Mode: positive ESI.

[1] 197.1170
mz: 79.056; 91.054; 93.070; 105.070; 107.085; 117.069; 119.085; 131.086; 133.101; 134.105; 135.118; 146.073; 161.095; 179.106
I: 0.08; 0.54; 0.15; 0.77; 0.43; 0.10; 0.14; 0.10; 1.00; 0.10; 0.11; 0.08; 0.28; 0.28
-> [M+H]+ of Loliolide (C11H16O3); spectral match. C12(C)CC(O)CC(C)(C)C1=CC(=O)O2. RT = 258 s.
Annotated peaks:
- 91.054: C7H7+
- 93.070: C7H9+
- 105.070: C8H9+ (C3H8O3 lost)
- 107.085: C8H11+ (C3H6O3 lost)
- 117.069: C9H9+ (C2H8O3 lost)
- 119.085: C9H11+ (C2H6O3 lost)
- 131.086: C10H11+ (CH6O3 lost)
- 133.101: C10H13+ (CH2O2 + H2O lost)
- 135.118: C10H15+ (CH2O3 lost)
- 161.095: C11H13O+ (2 H2O lost)
- 179.106: C11H15O2+ (H2O lost)

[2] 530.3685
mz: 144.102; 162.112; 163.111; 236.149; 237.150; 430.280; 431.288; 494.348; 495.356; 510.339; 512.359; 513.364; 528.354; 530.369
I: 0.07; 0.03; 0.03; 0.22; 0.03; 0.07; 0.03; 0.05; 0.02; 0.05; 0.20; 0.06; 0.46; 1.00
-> Formula C28H51NO8 ([M+H]+), rings plus double bonds: 4. No structure assigned. RT = 311 s.
Annotated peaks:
- 144.102: C7H14NO2+
- 162.112: C7H16NO3+
- 163.111: C11H15O+
- 236.149: C10H22NO5+
- 430.280: C22H40NO7+
- 494.348: C28H48NO6+ (2 H2O lost)
- 512.359: C28H50NO7+ (H2O lost)
- 530.369: C28H52NO8+ precursor

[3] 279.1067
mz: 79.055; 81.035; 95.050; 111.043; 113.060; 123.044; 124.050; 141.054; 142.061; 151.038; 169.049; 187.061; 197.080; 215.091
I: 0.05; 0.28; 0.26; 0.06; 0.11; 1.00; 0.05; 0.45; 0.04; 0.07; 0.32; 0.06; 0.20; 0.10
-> C11H19O8+; most likely C11H18O8 as [M+H]+. No structure assigned. Estimated probability 0.90. RT = 133 s.
Annotated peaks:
- 95.050: C6H7O+
- 113.060: C6H9O2+
- 123.044: C7H7O2+
- 141.054: C7H9O3+
- 151.038: C8H7O3+
- 169.049: C8H9O4+
- 187.061: C8H11O5+ (C3H8O3 lost)
- 197.080: C10H13O4+ (CH6O4 lost)
- 215.091: C10H15O5+ (CH2O2 + H2O lost)

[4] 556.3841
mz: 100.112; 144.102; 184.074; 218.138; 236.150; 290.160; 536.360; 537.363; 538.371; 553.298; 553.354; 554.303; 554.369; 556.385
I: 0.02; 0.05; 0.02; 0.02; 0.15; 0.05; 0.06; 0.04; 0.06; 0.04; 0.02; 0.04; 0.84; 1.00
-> Formula only (level 4): C30H53NO8, [M+H]+. RT = 329 s.
Annotated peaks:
- 144.102: C7H14NO2+
- 236.150: C10H22NO5+
- 290.160: C13H24NO6+
- 538.371: C30H52NO7+ (H2O lost)
- 556.385: C30H54NO8+ precursor

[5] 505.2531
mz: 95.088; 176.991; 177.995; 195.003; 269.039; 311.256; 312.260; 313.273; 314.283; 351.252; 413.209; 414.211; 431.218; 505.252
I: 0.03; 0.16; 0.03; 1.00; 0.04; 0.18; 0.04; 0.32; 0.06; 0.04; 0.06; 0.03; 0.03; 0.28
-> C22H43NaO9P+; most likely C22H43O9P as [M+Na]+. No structure assigned. Estimated probability 0.99. RT = 439 s.
Annotated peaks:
- 176.991: C3H7NaO5P+
- 195.003: C3H9NaO6P+
- 311.256: C17H36NaO3+
- 313.273: C19H37O3+
- 413.209: C21H34O6P+ (CH9NaO3 lost)
- 505.252: C22H43NaO9P+ precursor

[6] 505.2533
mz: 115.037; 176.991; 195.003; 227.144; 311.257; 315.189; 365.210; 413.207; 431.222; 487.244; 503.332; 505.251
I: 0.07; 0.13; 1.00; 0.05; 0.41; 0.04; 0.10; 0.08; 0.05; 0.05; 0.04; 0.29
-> [M+Na]+ of LPG 16:1, C22H43O9P. Estimated probability 0.96. RT = 433 s.
Annotated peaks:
- 115.037: C3H8NaO3+
- 176.991: C3H7NaO5P+
- 195.003: C3H9NaO6P+
- 227.144: C16H19O+
- 487.244: C22H41NaO8P+ (H2O lost)
- 505.251: C22H43NaO9P+ precursor

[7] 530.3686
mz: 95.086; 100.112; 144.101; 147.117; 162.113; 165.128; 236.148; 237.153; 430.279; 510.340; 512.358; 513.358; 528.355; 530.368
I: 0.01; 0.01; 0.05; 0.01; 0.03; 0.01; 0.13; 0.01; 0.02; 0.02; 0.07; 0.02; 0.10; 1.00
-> C28H52NO8+ fits the precursor and fragments; [M+H]+ of C28H51NO8. Structure not assigned. RT = 316 s.
Annotated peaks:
- 95.086: C7H11+
- 100.112: C6H14N+
- 144.101: C7H14NO2+
- 147.117: C11H15+
- 162.113: C7H16NO3+
- 165.128: C11H17O+
- 236.148: C10H22NO5+
- 430.279: C22H40NO7+
- 512.358: C28H50NO7+ (H2O lost)
- 530.368: C28H52NO8+ precursor

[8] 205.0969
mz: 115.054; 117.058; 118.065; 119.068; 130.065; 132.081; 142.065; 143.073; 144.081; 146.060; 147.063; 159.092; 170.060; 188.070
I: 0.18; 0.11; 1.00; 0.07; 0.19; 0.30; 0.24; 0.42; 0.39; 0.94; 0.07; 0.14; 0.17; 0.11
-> Neutral formula C11H12N2O2 ([M+H]+); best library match Tryptophan, SMILES NC(Cc1c[nH]c2ccccc12)C(=O)O. RT = 191 s.
Annotated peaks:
- 115.054: C9H7+ (C2H6N2O2 lost)
- 118.065: C8H8N+ from *c1c[nH]c2ccccc12
- 130.065: C9H8N+ indolylmethyl (quinolinium)
- 132.081: C9H10N+ from *Cc1c[nH]c2ccccc12
- 142.065: C10H8N+ (CH5NO2 lost)
- 143.073: C10H9N+•
- 144.081: C10H10N+ (CH3NO2 lost)
- 146.060: C9H8NO+ (C2H5NO lost)
- 159.092: C10H11N2+ tryptophan immonium
- 170.060: C11H8NO+ (H2O + NH3 lost)
- 188.070: C11H10NO2+ (NH3 lost)

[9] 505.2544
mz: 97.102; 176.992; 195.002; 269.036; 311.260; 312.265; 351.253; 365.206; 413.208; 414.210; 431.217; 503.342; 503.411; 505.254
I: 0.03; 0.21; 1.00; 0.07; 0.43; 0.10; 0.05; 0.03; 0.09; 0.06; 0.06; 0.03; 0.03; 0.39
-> [M+Na]+ of LPG 16:1, C22H43O9P. Estimated probability 0.96. RT = 434 s.
Annotated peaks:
- 176.992: C3H7NaO5P+
- 195.002: C3H9NaO6P+
- 351.253: C21H35O4+
- 505.254: C22H43NaO9P+ precursor

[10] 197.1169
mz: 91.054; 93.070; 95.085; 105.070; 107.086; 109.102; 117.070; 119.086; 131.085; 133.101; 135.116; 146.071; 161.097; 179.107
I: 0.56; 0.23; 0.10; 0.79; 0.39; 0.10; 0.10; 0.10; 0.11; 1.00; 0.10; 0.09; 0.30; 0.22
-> Loliolide, C11H16O3, [M+H]+, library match (level 2). SMILES CC1(C)CC(O)CC2(C)OC(=O)C=C12. RT = 260 s.
Annotated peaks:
- 91.054: C7H7+
- 93.070: C7H9+
- 95.085: C7H11+
- 105.070: C8H9+ (C3H8O3 lost)
- 107.086: C8H11+ (C3H6O3 lost)
- 109.102: C8H13+ (C3H4O3 lost)
- 117.070: C9H9+ (C2H8O3 lost)
- 119.086: C9H11+ (C2H6O3 lost)
- 131.085: C10H11+ (CH6O3 lost)
- 133.101: C10H13+ (CH2O2 + H2O lost)
- 161.097: C11H13O+ (2 H2O lost)
- 179.107: C11H15O2+ (H2O lost)

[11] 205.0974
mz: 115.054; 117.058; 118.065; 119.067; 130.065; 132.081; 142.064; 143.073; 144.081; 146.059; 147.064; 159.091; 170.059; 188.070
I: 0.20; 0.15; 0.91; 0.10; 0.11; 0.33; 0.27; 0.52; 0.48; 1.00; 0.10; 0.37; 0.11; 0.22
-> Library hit: Tryptophan; C11H12N2O2; [M+H]+; NC(Cc1c[nH]c2ccccc12)C(=O)O. RT = 188 s.
Annotated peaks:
- 115.054: C9H7+ (C2H6N2O2 lost)
- 118.065: C8H8N+ from *c1c[nH]c2ccccc12
- 130.065: C9H8N+ indolylmethyl (quinolinium)
- 132.081: C9H10N+ from *Cc1c[nH]c2ccccc12
- 142.064: C10H8N+ (CH5NO2 lost)
- 143.073: C10H9N+•
- 144.081: C10H10N+ (CH3NO2 lost)
- 146.059: C9H8NO+ (C2H5NO lost)
- 159.091: C10H11N2+ tryptophan immonium
- 170.059: C11H8NO+ (H2O + NH3 lost)
- 188.070: C11H10NO2+ (NH3 lost)

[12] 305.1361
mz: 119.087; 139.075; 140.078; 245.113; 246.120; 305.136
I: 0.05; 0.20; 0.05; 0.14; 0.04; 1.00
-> Unknown. RT = 334 s

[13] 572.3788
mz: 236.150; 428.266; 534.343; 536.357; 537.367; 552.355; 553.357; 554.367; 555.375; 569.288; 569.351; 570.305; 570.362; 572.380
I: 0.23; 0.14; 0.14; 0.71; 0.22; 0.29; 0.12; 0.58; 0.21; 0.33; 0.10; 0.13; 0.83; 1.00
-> Ion C30H54NO9+; neutral C30H53NO9, RDBE 5; structure open. RT = 303 s.
Annotated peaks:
- 236.150: C10H22NO5+
- 536.357: C30H50NO7+ (2 H2O lost)
- 537.367: C30H51NO7+•
- 554.367: C30H52NO8+ (H2O lost)
- 555.375: C30H53NO8+•
- 572.380: C30H54NO9+ precursor

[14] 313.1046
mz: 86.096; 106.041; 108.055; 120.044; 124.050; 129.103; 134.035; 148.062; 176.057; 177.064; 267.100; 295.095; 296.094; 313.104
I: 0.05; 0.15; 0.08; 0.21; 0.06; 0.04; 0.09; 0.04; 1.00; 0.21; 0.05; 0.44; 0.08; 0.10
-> Pteroic acid, Nc1nc(O)c2nc(CNc3ccc(C(=O)O)cc3)cnc2n1; C14H12N6O3, [M+H]+. No standard was run. Estimated probability 0.94. RT = 227 s.
Annotated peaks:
- 106.041: C7H6O+•
- 108.055: C5H6N3+
- 120.044: C7H6NO+
- 124.050: C5H6N3O+
- 134.035: C6H4N3O+
- 148.062: C6H6N5+
- 176.057: C7H6N5O+ from *Cc1cnc2nc(N)nc(O)c2n1
- 177.064: C7H7N5O+•
- 313.104: C14H13N6O3+ precursor
Possible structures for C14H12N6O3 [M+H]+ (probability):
- Pteroic acid, Nc1nc(O)c2nc(CNc3ccc(C(=O)O)cc3)cnc2n1 (0.94)
- something else (0.06)

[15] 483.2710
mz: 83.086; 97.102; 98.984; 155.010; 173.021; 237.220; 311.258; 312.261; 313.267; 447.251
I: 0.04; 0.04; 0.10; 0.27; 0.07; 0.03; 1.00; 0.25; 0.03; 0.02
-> C22H44O9P+; most likely C22H43O9P as [M+H]+. No structure assigned. Estimated probability 0.96. RT = 435 s.
Annotated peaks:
- 98.984: H4O4P+
- 155.010: C3H8O5P+
- 173.021: C3H10O6P+
- 311.258: C19H35O3+

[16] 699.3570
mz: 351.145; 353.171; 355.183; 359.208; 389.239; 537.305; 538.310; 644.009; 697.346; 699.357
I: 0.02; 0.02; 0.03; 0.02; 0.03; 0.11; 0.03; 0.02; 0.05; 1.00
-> Unknown. RT = 360 s

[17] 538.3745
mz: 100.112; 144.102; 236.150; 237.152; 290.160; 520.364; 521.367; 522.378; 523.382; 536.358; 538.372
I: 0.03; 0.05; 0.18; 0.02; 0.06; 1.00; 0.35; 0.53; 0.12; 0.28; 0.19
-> No annotation. RT = 342 s

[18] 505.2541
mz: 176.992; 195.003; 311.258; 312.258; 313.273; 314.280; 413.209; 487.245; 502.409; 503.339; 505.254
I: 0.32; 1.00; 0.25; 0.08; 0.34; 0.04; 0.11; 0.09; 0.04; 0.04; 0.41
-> C22H43NaO9P+; most likely C22H43O9P as [M+Na]+. No structure assigned. Estimated probability 0.99. RT = 442 s.
Annotated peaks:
- 176.992: C3H7NaO5P+
- 195.003: C3H9NaO6P+
- 311.258: C19H35O3+
- 313.273: C19H37O3+
- 413.209: C21H34O6P+ (CH9NaO3 lost)
- 505.254: C22H43NaO9P+ precursor

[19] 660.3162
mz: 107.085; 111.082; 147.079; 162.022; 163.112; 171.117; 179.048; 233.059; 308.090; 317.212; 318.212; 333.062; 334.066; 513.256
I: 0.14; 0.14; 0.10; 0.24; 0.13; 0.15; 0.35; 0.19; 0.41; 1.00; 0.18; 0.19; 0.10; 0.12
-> C30H50N3O11S+; most likely C30H49N3O11S as [M+H]+. No structure assigned. Likely class: Carboxylic acids and derivatives. Estimated probability 0.90. RT = 292 s.
Annotated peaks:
- 107.085: C8H11+
- 162.022: C5H8NO3S+
- 163.112: C11H15O+
- 171.117: C13H15+
- 317.212: C20H29O3+

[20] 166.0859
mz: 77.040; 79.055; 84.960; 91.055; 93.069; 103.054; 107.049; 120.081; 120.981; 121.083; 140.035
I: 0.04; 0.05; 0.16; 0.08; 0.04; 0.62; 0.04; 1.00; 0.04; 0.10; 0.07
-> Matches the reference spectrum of Phenylalanine. Formula C9H11NO2, ion [M+H]+, structure NC(Cc1ccccc1)C(=O)O. RT = 93 s.
Annotated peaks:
- 79.055: C6H7+ from *c1ccccc1
- 91.055: C7H7+ benzyl/tropylium
- 93.069: C7H9+ from *Cc1ccccc1
- 103.054: C8H7+ (CH5NO2 lost)
- 107.049: C7H7O+ (C2H5NO lost)
- 120.081: C8H10N+ phenylalanine immonium

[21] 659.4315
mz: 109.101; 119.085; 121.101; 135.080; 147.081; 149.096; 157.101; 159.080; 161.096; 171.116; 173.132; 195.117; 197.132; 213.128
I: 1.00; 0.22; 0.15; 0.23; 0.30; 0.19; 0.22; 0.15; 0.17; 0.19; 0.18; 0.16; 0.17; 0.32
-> Level 2: Fucoxanthin | C42H58O6 | [M+H]+ | CC(=O)OC1CC(C)(C)C(=C=CC(C)=CC=CC(C)=CC=CC=C(C)C=CC=C(C)C(=O)CC23OC2(C)CC(O)CC3(C)C)C(C)(O)C1. RT = 506 s.
Annotated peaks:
- 109.101: C8H13+
- 119.085: C9H11+
- 121.101: C9H13+
- 135.080: C9H11O+
- 147.081: C10H11O+
- 149.096: C10H13O+
- 157.101: C12H13+
- 159.080: C11H11O+
- 161.096: C11H13O+
- 171.116: C13H15+
- 173.132: C13H17+
- 195.117: C15H15+
- 197.132: C15H17+
- 213.128: C15H17O+

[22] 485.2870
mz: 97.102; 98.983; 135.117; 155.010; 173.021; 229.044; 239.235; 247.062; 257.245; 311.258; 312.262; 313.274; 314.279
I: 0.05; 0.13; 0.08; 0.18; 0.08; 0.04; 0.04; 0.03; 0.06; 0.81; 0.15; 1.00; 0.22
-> [M+H]+ of C22H45O9P. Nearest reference: LPG 16:0; the fit is partial. RT = 441 s.
Annotated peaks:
- 155.010: C3H8O5P+
- 173.021: C3H10O6P+
- 313.274: C19H37O3+

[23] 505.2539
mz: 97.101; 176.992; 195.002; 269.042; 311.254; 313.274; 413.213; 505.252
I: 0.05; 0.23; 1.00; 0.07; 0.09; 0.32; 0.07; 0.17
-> C22H43NaO9P+; most likely C22H43O9P as [M+Na]+. No structure assigned. Estimated probability 0.99. RT = 448 s.
Annotated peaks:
- 97.101: C7H13+
- 176.992: C3H7NaO5P+
- 195.002: C3H9NaO6P+
- 313.274: C19H37O3+
- 505.252: C22H43NaO9P+ precursor

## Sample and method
Organism or sample type: Sargassum
Mass spectrometer: maXis
Preparation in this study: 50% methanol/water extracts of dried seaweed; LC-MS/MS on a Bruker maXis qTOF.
Study design: Untargeted LC-MS/MS profiling of extracts from different seaweed species collected in Hawaii. The design compares species; there are no interventions.
Extract: 50% methanol/water
Material: seaweed thallus
Dataset: Macroalgae samples from Kona, HI
Repository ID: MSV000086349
